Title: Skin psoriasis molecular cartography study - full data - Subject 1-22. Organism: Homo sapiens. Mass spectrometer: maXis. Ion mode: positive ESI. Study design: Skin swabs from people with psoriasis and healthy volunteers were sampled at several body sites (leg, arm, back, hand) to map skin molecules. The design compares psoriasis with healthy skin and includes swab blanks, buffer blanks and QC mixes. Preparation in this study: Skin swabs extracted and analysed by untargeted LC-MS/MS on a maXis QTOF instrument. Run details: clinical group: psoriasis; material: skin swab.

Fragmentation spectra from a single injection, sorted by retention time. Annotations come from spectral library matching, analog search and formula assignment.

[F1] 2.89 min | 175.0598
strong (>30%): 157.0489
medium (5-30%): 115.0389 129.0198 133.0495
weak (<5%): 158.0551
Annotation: The ion is C7H11O5+.

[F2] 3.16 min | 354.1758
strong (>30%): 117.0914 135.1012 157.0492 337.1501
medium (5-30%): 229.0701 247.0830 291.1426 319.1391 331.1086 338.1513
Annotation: Ion C14H28NO9+, likely [M+NH4]+ of C14H24O9; structure open. Likely class: Carboxylic acids and derivatives.
Structure candidates for C14H24O9 [M+NH4]+, most likely first: CCOCCOCCOC(=O)CC(O)(CC(=O)OCC)C(=O)O: 0.49; other: 0.51

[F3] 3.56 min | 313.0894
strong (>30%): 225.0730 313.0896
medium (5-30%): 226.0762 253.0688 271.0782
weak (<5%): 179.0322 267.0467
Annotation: Ion C12H18NaO8+, likely [M+Na]+ of C12H18O8; structure open. Likely class: Carboxylic acids and derivatives.
Structure candidates for C12H18O8 [M+Na]+, most likely first: CCOC(=O)CC(O)(CC(=O)OCC)C(=O)OC(C)=O: 0.18; CCOC(=O)CC(O)(CC(=O)OC(C)=O)C(=O)OCC: 0.08; 3-acetyloxy-5-ethoxy-3-ethoxycarbonyl-5-oxopentanoic acid, CCOC(=O)CC(CC(=O)O)(OC(C)=O)C(=O)OCC: 0.08; triethyl acetyloxymethanetricarboxylate, CCOC(=O)C(OC(C)=O)(C(=O)OCC)C(=O)OCC: 0.03; other: 0.63

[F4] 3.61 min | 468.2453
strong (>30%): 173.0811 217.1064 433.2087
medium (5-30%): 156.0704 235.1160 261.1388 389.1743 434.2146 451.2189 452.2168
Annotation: Ion C20H38NO11+, likely [M+NH4]+ of C20H34O11; structure open. Likely class: Carboxylic acids and derivatives.
Structure candidates for C20H34O11 [M+NH4]+, most likely first: O=C(O)CCCCC(=O)OCCOCCOC(=O)CCCCC(=O)OCCOCCO (in silico): 0.06; O=C(O)CCCCC(=O)OCCOCCOCCOCCOC(=O)CCCCC(=O)O: 0.04; other: 0.90

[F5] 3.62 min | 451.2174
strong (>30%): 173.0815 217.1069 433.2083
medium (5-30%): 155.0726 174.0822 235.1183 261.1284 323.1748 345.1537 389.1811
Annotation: Ion C20H35O11+, likely [M+H]+ of C20H34O11; structure open. Likely class: Carboxylic acids and derivatives.
Structure candidates for C20H34O11 [M+H]+, most likely first: O=C(O)CCCCC(=O)OCCOCCOC(=O)CCCCC(=O)OCCOCCO (in silico): 0.08; O=C(CCCCC(=O)OCCOCCOC(=O)CCCCC(=O)OCCO)OCCO (in silico): 0.06; other: 0.86

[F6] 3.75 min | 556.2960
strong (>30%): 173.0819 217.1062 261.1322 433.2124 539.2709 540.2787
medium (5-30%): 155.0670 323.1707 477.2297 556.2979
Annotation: The ion is C24H46NO13+. Likely class: Carboxylic acids and derivatives.

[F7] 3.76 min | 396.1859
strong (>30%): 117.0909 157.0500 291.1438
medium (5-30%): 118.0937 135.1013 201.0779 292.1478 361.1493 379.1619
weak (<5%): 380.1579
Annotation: Unknown.

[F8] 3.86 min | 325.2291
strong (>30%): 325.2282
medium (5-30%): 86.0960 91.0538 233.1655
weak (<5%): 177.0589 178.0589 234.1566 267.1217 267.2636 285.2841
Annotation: The ion is C21H29N2O+. Likely class: Carboxylic acids and derivatives.

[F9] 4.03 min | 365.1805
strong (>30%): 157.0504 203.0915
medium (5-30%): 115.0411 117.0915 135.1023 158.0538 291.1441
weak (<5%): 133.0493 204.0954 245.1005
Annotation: Ion C16H29O9+, likely [M+H]+ of C16H28O9; structure open. Likely class: Carboxylic acids and derivatives.
Structure candidates for C16H28O9 [M+H]+, most likely first: CCOCCOCCOC(=O)CC(O)(CC(=O)OCC)C(=O)OCC (in silico): 0.19; other: 0.81

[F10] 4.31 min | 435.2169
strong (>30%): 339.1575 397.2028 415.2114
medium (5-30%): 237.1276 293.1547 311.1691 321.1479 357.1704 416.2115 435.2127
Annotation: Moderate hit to Triamcinolone acetonide, CC1(C)OC2CC3C4CCC5=CC(=O)C=CC5(C)C4(F)C(O)CC3(C)C2(C(=O)CO)O1; C24H31FO6 as [M+H]+. The formula is firmer than the structure. Alternative with the same formula: CC1(C)OC2CC3C4CC=C5CC(=O)C=CC5(C)C4(F)C(O)CC3(C)C2(C(=O)CO)O1. Belongs to Steroids and steroid derivatives.

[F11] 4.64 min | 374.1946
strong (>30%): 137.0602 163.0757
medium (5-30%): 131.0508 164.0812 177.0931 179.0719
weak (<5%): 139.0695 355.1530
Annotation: The ion is C21H28NO5+.

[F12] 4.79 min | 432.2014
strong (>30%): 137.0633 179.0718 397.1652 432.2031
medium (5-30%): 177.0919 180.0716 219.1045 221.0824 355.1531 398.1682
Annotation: The ion is C23H30NO7+.
